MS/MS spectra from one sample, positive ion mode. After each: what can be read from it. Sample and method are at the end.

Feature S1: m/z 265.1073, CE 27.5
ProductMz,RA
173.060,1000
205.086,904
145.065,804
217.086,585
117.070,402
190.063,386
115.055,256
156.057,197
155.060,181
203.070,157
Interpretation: Composition C14H17O5+; not identified further.
Peaks: 115.055 = C9H7+ | 117.070 = C9H9+ | 145.065 = C10H9O+ | 156.057 = C11H8O+• | 173.060 = C11H9O2+ | 190.063 = C11H10O3+• | 203.070 = C12H11O3+ | 205.086 = C12H13O3+ | 217.086 = C13H13O3+

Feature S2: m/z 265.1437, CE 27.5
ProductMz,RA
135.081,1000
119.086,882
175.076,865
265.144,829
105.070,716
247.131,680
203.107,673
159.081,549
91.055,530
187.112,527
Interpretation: The ion is best explained as C15H21O4+.
Peaks: 91.055 = C7H7+ | 105.070 = C8H9+ | 119.086 = C9H11+ | 135.081 = C9H11O+ | 159.081 = C11H11O+ | 175.076 = C11H11O2+ | 187.112 = C13H15O+ | 203.107 = C13H15O2+ | 265.144 = C15H21O4+ precursor

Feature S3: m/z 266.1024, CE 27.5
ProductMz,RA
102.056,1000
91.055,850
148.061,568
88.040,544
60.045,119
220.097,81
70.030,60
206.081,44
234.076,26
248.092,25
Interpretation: Likely formula C13H15NO5 ([M+H]+, ion C13H16NO5+). Likely class: Carboxylic acids and derivatives.
Peaks: 60.045 = C2H6NO+ | 70.030 = C3H4NO+ | 88.040 = C3H6NO2+ | 91.055 = C7H7+ | 102.056 = C4H8NO2+ | 148.061 = C5H10NO4+ | 206.081 = C11H12NO3+ | 220.097 = C12H14NO3+

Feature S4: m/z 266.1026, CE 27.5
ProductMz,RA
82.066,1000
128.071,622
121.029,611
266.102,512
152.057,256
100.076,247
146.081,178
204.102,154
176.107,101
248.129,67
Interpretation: Likely formula C13H15NO5 ([M+H]+, ion C13H16NO5+). Likely class: Carboxylic acids and derivatives.
Peaks: 82.066 = C5H8N+ | 100.076 = C5H10NO+ | 121.029 = C7H5O2+ | 128.071 = C6H10NO2+ | 146.081 = C6H12NO3+ | 176.107 = C11H14NO+ | 204.102 = C12H14NO2+ | 266.102 = C13H16NO5+ precursor

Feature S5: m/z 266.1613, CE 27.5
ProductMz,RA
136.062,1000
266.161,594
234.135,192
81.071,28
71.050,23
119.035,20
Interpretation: Likely formula C12H19N5O2 ([M+H]+, ion C12H20N5O2+). Likely class: Imidazopyrimidines.
Peaks: 136.062 = C5H6N5+ | 234.135 = C11H16N5O+ | 266.161 = C12H20N5O2+ precursor

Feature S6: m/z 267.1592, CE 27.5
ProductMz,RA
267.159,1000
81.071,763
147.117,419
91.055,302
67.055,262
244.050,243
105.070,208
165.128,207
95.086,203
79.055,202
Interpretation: Composition C15H23O4+; not identified further.
Peaks: 67.055 = C5H7+ | 79.055 = C6H7+ | 81.071 = C6H9+ | 91.055 = C7H7+ | 95.086 = C7H11+ | 105.070 = C8H9+ | 147.117 = C11H15+ | 165.128 = C11H17O+ | 267.159 = C15H23O4+ precursor

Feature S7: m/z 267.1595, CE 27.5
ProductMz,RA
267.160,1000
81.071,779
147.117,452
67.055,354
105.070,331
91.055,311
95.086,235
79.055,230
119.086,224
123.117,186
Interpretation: Composition C15H23O4+; not identified further.
Peaks: 67.055 = C5H7+ | 79.055 = C6H7+ | 81.071 = C6H9+ | 91.055 = C7H7+ | 95.086 = C7H11+ | 105.070 = C8H9+ | 119.086 = C9H11+ | 123.117 = C9H15+ | 147.117 = C11H15+ | 267.160 = C15H23O4+ precursor

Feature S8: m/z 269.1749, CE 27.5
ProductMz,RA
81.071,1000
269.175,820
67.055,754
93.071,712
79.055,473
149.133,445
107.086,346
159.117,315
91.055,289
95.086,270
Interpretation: Composition C15H25O4+; not identified further.
Peaks: 67.055 = C5H7+ | 79.055 = C6H7+ | 81.071 = C6H9+ | 91.055 = C7H7+ | 93.071 = C7H9+ | 95.086 = C7H11+ | 107.086 = C8H11+ | 149.133 = C11H17+ | 159.117 = C12H15+ | 269.175 = C15H25O4+ precursor

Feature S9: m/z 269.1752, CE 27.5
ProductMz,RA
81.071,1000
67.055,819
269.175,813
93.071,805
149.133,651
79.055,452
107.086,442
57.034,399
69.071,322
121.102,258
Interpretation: Composition C15H25O4+; not identified further.
Peaks: 57.034 = C3H5O+ | 67.055 = C5H7+ | 69.071 = C5H9+ | 79.055 = C6H7+ | 81.071 = C6H9+ | 93.071 = C7H9+ | 107.086 = C8H11+ | 121.102 = C9H13+ | 149.133 = C11H17+ | 269.175 = C15H25O4+ precursor

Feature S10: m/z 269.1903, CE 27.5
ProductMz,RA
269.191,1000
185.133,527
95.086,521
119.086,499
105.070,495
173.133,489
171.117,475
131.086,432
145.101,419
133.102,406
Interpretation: Composition C19H25O+; not identified further.
Peaks: 95.086 = C7H11+ | 105.070 = C8H9+ | 119.086 = C9H11+ | 131.086 = C10H11+ | 133.102 = C10H13+ | 145.101 = C11H13+ | 171.117 = C13H15+ | 173.133 = C13H17+ | 185.133 = C14H17+ | 269.191 = C19H25O+ precursor

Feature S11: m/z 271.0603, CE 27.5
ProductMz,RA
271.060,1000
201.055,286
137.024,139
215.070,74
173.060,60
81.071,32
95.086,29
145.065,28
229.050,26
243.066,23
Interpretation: Composition C15H11O5+; not identified further.
Peaks: 137.024 = C7H5O3+ | 173.060 = C11H9O2+ | 201.055 = C12H9O3+ | 215.070 = C13H11O3+ | 229.050 = C13H9O4+ | 243.066 = C14H11O4+ | 271.060 = C15H11O5+ precursor

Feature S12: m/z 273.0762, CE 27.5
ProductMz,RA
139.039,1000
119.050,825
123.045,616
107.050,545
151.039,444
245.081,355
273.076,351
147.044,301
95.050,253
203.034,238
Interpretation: Likely formula C15H12O5 ([M+H]+, ion C15H13O5+).
Candidates for C15H12O5 [M+H]+, with the chance of each: BIDD:ER0071, O=C1c2c(O)cc(O)cc2OCC1c1ccc(O)cc1: 0.36 | something else: 0.64
Peaks: 95.050 = C6H7O+ | 107.050 = C7H7O+ | 119.050 = C8H7O+ | 123.045 = C7H7O2+ | 139.039 = C7H7O3+ | 147.044 = C9H7O2+ | 151.039 = C8H7O3+ | 203.034 = C11H7O4+ | 245.081 = C14H13O4+ | 273.076 = C15H13O5+ precursor

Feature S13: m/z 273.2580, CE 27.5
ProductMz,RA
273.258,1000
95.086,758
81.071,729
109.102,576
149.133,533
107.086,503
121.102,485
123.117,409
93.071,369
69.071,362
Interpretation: Composition C20H33+; not identified further.
Peaks: 69.071 = C5H9+ | 81.071 = C6H9+ | 93.071 = C7H9+ | 95.086 = C7H11+ | 107.086 = C8H11+ | 109.102 = C8H13+ | 121.102 = C9H13+ | 123.117 = C9H15+ | 149.133 = C11H17+ | 273.258 = C20H33+ precursor

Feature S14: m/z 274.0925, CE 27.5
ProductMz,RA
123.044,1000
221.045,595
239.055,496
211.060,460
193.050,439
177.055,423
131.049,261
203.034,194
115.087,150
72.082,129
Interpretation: Composition C11H16NO7+; not identified further.
Peaks: 123.044 = C7H7O2+ | 131.049 = C9H7O+ | 177.055 = C10H9O3+ | 193.050 = C10H9O4+ | 203.034 = C11H7O4+ | 211.060 = C10H11O5+ | 221.045 = C11H9O5+ | 239.055 = C11H11O6+

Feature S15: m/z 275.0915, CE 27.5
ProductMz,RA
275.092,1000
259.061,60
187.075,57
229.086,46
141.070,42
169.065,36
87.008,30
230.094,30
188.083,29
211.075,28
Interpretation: Likely formula C15H14O5 ([M+H]+, ion C15H15O5+).
Peaks: 87.008 = C3H3O3+ | 141.070 = C11H9+ | 169.065 = C12H9O+ | 187.075 = C12H11O2+ | 188.083 = C12H12O2+• | 211.075 = C14H11O2+ | 229.086 = C14H13O3+ | 230.094 = C14H14O3+• | 259.061 = C14H11O5+ | 275.092 = C15H15O5+ precursor

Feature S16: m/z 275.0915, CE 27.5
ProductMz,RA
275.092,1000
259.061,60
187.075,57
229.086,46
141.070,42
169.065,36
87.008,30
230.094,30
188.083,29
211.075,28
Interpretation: Likely formula C15H14O5 ([M+H]+, ion C15H15O5+).
Peaks: 87.008 = C3H3O3+ | 141.070 = C11H9+ | 169.065 = C12H9O+ | 187.075 = C12H11O2+ | 188.083 = C12H12O2+• | 211.075 = C14H11O2+ | 229.086 = C14H13O3+ | 230.094 = C14H14O3+• | 259.061 = C14H11O5+ | 275.092 = C15H15O5+ precursor

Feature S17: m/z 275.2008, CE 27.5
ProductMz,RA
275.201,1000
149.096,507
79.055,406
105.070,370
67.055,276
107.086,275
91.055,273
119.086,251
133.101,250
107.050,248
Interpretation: Composition C18H27O2+; not identified further. Likely class: Fatty Acyls.
Peaks: 67.055 = C5H7+ | 79.055 = C6H7+ | 91.055 = C7H7+ | 105.070 = C8H9+ | 107.050 = C7H7O+ | 107.086 = C8H11+ | 119.086 = C9H11+ | 133.101 = C10H13+ | 149.096 = C10H13O+ | 275.201 = C18H27O2+ precursor

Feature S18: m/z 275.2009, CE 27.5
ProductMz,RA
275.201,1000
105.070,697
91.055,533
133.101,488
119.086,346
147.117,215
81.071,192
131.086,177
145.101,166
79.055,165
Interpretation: Composition C18H27O2+; not identified further.
Peaks: 79.055 = C6H7+ | 81.071 = C6H9+ | 91.055 = C7H7+ | 105.070 = C8H9+ | 119.086 = C9H11+ | 131.086 = C10H11+ | 133.101 = C10H13+ | 145.101 = C11H13+ | 147.117 = C11H15+ | 275.201 = C18H27O2+ precursor

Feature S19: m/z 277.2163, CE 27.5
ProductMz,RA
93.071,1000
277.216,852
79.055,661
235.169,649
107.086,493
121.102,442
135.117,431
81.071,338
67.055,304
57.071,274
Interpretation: [M+H-H2O]+ of FA 18:3;O, C18H30O3; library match, given at the level the spectrum supports. The places of the oxygens and of any double bond are not determined.
Peaks: 57.071 = C4H9+ | 67.055 = C5H7+ | 79.055 = C6H7+ | 81.071 = C6H9+ | 93.071 = C7H9+ | 107.086 = C8H11+ | 121.102 = C9H13+ | 135.117 = C10H15+ | 235.169 = C15H23O2+ | 277.216 = C18H29O2+ precursor

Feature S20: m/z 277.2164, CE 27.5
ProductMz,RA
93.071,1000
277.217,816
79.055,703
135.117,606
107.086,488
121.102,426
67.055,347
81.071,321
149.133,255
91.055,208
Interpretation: Composition C18H29O2+; not identified further.
Peaks: 67.055 = C5H7+ | 79.055 = C6H7+ | 81.071 = C6H9+ | 91.055 = C7H7+ | 93.071 = C7H9+ | 107.086 = C8H11+ | 121.102 = C9H13+ | 135.117 = C10H15+ | 149.133 = C11H17+ | 277.217 = C18H29O2+ precursor

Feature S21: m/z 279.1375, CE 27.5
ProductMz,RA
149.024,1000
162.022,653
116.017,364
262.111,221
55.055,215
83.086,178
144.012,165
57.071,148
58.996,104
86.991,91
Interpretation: Composition C11H23N2O4S+; not identified further. Likely class: Carboxylic acids and derivatives.
Peaks: 55.055 = C4H7+ | 57.071 = C4H9+ | 58.996 = C2H3S+ | 83.086 = C6H11+ | 86.991 = C3H3OS+ | 116.017 = C4H6NOS+ | 144.012 = C5H6NO2S+ | 149.024 = C8H5O3+ | 162.022 = C5H8NO3S+ | 262.111 = C11H20NO4S+

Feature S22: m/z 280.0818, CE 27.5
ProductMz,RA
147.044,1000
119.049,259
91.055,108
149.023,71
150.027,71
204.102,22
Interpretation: Composition C13H14NO6+; not identified further. Likely class: Carboxylic acids and derivatives.
Peaks: 91.055 = C7H7+ | 119.049 = C8H7O+ | 147.044 = C9H7O2+ | 149.023 = C8H5O3+

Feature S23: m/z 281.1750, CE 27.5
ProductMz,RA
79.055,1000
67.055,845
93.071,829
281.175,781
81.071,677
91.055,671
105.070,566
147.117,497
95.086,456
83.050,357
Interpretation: Composition C16H25O4+; not identified further.
Peaks: 67.055 = C5H7+ | 79.055 = C6H7+ | 81.071 = C6H9+ | 83.050 = C5H7O+ | 91.055 = C7H7+ | 93.071 = C7H9+ | 95.086 = C7H11+ | 105.070 = C8H9+ | 147.117 = C11H15+ | 281.175 = C16H25O4+ precursor

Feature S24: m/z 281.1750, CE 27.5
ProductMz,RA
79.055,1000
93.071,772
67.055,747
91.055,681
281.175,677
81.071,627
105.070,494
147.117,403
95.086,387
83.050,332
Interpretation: Composition C16H25O4+; not identified further.
Peaks: 67.055 = C5H7+ | 79.055 = C6H7+ | 81.071 = C6H9+ | 83.050 = C5H7O+ | 91.055 = C7H7+ | 93.071 = C7H9+ | 95.086 = C7H11+ | 105.070 = C8H9+ | 147.117 = C11H15+ | 281.175 = C16H25O4+ precursor

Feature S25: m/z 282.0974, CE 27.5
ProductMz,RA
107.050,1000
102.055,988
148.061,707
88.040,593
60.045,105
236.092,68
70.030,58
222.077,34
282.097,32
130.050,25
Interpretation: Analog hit: N-Phenylacetylglutamic acid | O=C(O)CCC(NC(=O)Cc1ccccc1)C(=O)O | [M+H]+ | delta +15.9949 | +O. Formula C13H15NO6, [M+H]+. Suggests an extra oxygen (hydroxylated or oxidized form). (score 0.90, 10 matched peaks).
Peaks: 60.045 = C2H6NO+ | 70.030 = C3H4NO+ | 88.040 = C3H6NO2+ | 102.055 = C4H8NO2+ | 107.050 = C7H7O+ | 130.050 = C5H8NO3+ | 148.061 = C5H10NO4+ | 222.077 = C11H12NO4+ | 236.092 = C12H14NO4+ | 282.097 = C13H16NO6+ precursor

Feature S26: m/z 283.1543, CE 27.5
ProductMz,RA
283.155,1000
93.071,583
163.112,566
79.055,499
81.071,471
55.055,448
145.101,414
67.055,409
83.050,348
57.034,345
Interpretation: Likely formula C15H22O5 ([M+H]+, ion C15H23O5+).
Peaks: 55.055 = C4H7+ | 57.034 = C3H5O+ | 67.055 = C5H7+ | 79.055 = C6H7+ | 81.071 = C6H9+ | 83.050 = C5H7O+ | 93.071 = C7H9+ | 145.101 = C11H13+ | 163.112 = C11H15O+ | 283.155 = C15H23O5+ precursor

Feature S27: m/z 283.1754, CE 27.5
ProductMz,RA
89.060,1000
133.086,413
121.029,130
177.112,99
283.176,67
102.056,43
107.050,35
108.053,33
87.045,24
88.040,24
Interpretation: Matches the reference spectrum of Hexaethylene glycol. Formula C12H26O7, ion [M+H]+, structure OCCOCCOCCOCCOCCOCCO. Class: Organooxygen compounds. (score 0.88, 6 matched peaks).
Peaks: 87.045 = C4H7O2+ | 89.060 = C4H9O2+ | 133.086 = C6H13O3+ | 177.112 = C8H17O4+ | 283.176 = C12H27O7+ precursor

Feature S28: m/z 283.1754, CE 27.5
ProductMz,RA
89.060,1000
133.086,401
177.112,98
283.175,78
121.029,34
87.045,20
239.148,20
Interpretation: Level 2: Hexaethylene glycol | C12H26O7 | [M+H]+ | OCCOCCOCCOCCOCCOCCO. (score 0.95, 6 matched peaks).
Peaks: 87.045 = C4H7O2+ | 89.060 = C4H9O2+ | 133.086 = C6H13O3+ | 177.112 = C8H17O4+ | 283.175 = C12H27O7+ precursor

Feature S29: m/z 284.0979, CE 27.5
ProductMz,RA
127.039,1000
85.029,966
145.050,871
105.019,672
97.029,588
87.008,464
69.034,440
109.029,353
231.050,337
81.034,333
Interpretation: Likely formula C9H14O9 ([M+NH4]+, ion C9H18NO9+).
Candidates for C9H14O9 [M+NH4]+, with the chance of each: O=C(O)CC(=O)OCC1OC(O)C(O)C(O)C1O: 0.38 | something else: 0.62
Peaks: 69.034 = C4H5O+ | 81.034 = C5H5O+ | 85.029 = C4H5O2+ | 87.008 = C3H3O3+ | 97.029 = C5H5O2+ | 105.019 = C3H5O4+ | 109.029 = C6H5O2+ | 127.039 = C6H7O3+ | 145.050 = C6H9O4+ | 231.050 = C9H11O7+

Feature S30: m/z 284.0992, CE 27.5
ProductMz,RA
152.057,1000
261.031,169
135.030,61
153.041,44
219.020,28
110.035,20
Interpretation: Likely formula C10H13N5O5 ([M+H]+, ion C10H14N5O5+). Likely class: Purine nucleosides.
Candidates for C10H13N5O5 [M+H]+, with the chance of each: Guanosine, Nc1nc2c(ncn2C2OC(CO)C(O)C2O)c(=O)[nH]1: 0.42 | something else: 0.58
Peaks: 135.030 = C5H3N4O+ | 152.057 = C5H6N5O+ | 153.041 = C5H5N4O2+

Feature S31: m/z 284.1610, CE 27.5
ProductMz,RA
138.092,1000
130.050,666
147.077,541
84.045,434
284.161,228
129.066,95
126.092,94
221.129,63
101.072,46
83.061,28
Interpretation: Ion formula probably C13H22N3O4+.
Peaks: 84.045 = C4H6NO+ | 101.072 = C4H9N2O+ | 126.092 = C7H12NO+ | 129.066 = C5H9N2O2+ | 130.050 = C5H8NO3+ | 138.092 = C8H12NO+ | 147.077 = C5H11N2O3+ | 221.129 = C12H17N2O2+ | 284.161 = C13H22N3O4+ precursor

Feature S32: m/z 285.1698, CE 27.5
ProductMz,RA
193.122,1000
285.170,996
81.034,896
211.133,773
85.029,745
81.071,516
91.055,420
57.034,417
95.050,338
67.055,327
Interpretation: Likely formula C15H24O5 ([M+H]+, ion C15H25O5+). Likely class: Fatty Acyls.
Candidates for C15H24O5 [M+H]+, with the chance of each: O=C(CCCCCCCc1ccco1)OCC(O)CO (in silico): 0.11 | CCC=CCC1C(=O)CCC1CC(=O)OCC(O)CO: 0.10 | something else: 0.79
Peaks: 57.034 = C3H5O+ | 67.055 = C5H7+ | 81.034 = C5H5O+ | 81.071 = C6H9+ | 85.029 = C4H5O2+ | 91.055 = C7H7+ | 95.050 = C6H7O+ | 193.122 = C12H17O2+ | 211.133 = C12H19O3+ | 285.170 = C15H25O5+ precursor

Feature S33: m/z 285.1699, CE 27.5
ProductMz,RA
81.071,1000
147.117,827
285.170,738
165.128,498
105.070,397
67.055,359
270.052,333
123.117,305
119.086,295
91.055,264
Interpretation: Composition C15H25O5+; not identified further.
Peaks: 67.055 = C5H7+ | 81.071 = C6H9+ | 91.055 = C7H7+ | 105.070 = C8H9+ | 119.086 = C9H11+ | 123.117 = C9H15+ | 147.117 = C11H15+ | 165.128 = C11H17O+ | 285.170 = C15H25O5+ precursor

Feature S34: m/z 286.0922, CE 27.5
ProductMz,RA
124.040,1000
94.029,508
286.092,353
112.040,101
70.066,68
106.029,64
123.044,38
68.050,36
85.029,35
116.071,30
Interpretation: Composition C12H16NO7+; not identified further.
Candidates, with the chance of each: Buchananine, O=C(OCC1OC(O)C(O)C(O)C1O)c1cccnc1 as [M+H]+: 0.25 | O=CC(O)C(O)C(O)C(O)COC(=O)c1ccncc1 as [M+H]+: 0.06 | O=CC(O)C(O)C(O)C(O)COC(=O)c1cccnc1 as [M+H]+: 0.05 | N-Glucosylnicotinate, O=C(O)c1ccc[n+](C2OC(CO)C(O)C(O)C2O)c1 as [M]+: 0.03 | something else: 0.61
Peaks: 70.066 = C4H8N+ | 94.029 = C5H4NO+ | 106.029 = C6H4NO+ | 112.040 = C5H6NO2+ | 124.040 = C6H6NO2+ | 286.092 = C12H16NO7+ precursor

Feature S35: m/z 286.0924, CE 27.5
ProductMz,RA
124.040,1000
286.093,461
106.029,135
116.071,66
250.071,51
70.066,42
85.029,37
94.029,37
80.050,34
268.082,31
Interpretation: Composition C12H16NO7+; not identified further.
Candidates, with the chance of each: Buchananine, O=C(OCC1OC(O)C(O)C(O)C1O)c1cccnc1 as [M+H]+: 0.25 | O=CC(O)C(O)C(O)C(O)COC(=O)c1ccncc1 as [M+H]+: 0.06 | O=CC(O)C(O)C(O)C(O)COC(=O)c1cccnc1 as [M+H]+: 0.05 | N-Glucosylnicotinate, O=C(O)c1ccc[n+](C2OC(CO)C(O)C(O)C2O)c1 as [M]+: 0.03 | something else: 0.61
Peaks: 70.066 = C4H8N+ | 106.029 = C6H4NO+ | 116.071 = C5H10NO2+ | 124.040 = C6H6NO2+ | 250.071 = C12H12NO5+ | 286.093 = C12H16NO7+ precursor

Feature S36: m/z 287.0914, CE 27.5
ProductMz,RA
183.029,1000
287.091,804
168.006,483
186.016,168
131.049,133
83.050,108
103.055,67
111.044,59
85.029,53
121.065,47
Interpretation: C16H14O5, [M+H]+: Dihydrooroxylin A or an isomer (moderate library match). COc1c(O)cc2c(c1O)C(=O)CC(c1ccccc1)O2. Compound class: Phenylpropanoids and polyketides > Flavonoids.
Peaks: 103.055 = C8H7+ | 131.049 = C9H7O+ | 168.006 = C7H4O5+• | 183.029 = C8H7O5+ | 287.091 = C16H15O5+ precursor

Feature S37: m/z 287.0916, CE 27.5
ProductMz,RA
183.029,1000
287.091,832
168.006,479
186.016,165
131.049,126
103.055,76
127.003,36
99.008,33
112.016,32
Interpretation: Dihydrooroxylin A, C16H14O5, [M+H]+, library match (level 2). SMILES COc1c(O)cc2c(c1O)C(=O)CC(c1ccccc1)O2. (Phenylpropanoids and polyketides > Flavonoids).
Peaks: 99.008 = C4H3O3+ | 103.055 = C8H7+ | 127.003 = C5H3O4+ | 131.049 = C9H7O+ | 168.006 = C7H4O5+• | 183.029 = C8H7O5+ | 287.091 = C16H15O5+ precursor

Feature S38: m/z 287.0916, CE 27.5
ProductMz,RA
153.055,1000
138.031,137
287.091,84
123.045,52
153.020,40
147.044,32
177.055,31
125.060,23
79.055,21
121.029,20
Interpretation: Likely formula C16H14O5 ([M+H]+, ion C16H15O5+).
Candidates for C16H14O5 [M+H]+, with the chance of each: Nissolin, COc1c(O)ccc2c1OC1c3ccc(O)cc3OCC21: 0.18 | Kushenin, COc1cc2c(cc1O)OC1c3ccc(O)cc3OCC21: 0.05 | Vesticarpan, COc1ccc2c(c1O)OC1c3ccc(O)cc3OCC21: 0.04 | something else: 0.73
Peaks: 123.045 = C7H7O2+ | 138.031 = C7H6O3+• | 153.055 = C8H9O3+ | 287.091 = C16H15O5+ precursor
